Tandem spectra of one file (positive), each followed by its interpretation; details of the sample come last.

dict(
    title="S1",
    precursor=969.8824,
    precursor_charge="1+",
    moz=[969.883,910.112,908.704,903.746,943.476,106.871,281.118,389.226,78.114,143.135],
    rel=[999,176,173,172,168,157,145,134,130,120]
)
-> Unassigned.

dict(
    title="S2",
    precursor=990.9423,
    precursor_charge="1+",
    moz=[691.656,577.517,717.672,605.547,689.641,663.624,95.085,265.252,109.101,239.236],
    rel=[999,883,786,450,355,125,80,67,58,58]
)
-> Peaks explained: 717.672 C47H89O4+, 691.656 C45H87O4+, 577.517 C37H69O4+. [M+NH4]+ of TG 60:1, C63H120O6 (rule-based lipid annotation).

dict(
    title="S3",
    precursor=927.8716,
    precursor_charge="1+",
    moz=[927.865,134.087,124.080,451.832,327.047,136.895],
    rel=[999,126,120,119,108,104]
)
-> Unknown.

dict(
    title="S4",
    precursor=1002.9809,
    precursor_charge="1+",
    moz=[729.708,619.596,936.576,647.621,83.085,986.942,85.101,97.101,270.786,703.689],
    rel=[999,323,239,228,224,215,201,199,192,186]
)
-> Fragments: 986.942 C64H124NO5+, 729.708 C49H93O3+, 97.101 C7H13+, 85.101 C6H13+, 83.085 C6H11+. The ion is C65H128NO5+. Estimated probability 0.97.

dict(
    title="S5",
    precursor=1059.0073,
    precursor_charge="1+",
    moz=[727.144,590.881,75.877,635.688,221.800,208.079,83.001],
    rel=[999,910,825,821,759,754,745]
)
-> Unknown.

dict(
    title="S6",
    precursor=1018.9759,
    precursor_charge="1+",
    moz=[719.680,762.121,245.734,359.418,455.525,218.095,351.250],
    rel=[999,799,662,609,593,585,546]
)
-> No annotation.

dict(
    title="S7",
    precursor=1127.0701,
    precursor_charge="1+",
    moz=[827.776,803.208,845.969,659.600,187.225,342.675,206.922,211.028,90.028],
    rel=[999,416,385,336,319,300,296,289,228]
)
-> Not annotated.

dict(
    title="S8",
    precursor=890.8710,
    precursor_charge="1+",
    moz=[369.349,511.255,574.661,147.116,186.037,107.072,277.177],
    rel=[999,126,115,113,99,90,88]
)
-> Unknown.

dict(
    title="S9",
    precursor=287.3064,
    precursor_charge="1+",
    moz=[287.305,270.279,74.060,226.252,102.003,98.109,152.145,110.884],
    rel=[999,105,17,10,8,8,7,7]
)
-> Fragment formulas: 270.279 C17H36NO+, 74.060 C3H8NO+. Ion formula probably C17H39N2O+. Estimated probability 0.74.

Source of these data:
Sample origin: Homo sapiens
Acquired on: Thermo Q Exactive Orbitrap
Study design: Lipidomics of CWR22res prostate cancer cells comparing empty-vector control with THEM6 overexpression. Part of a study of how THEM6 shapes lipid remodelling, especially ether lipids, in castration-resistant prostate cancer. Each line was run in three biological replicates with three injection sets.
Material: prostate cancer cells
Strain: CWR22res
Genotype: THEM6 overexpression
Extract: butanol-methanol 1:1
Run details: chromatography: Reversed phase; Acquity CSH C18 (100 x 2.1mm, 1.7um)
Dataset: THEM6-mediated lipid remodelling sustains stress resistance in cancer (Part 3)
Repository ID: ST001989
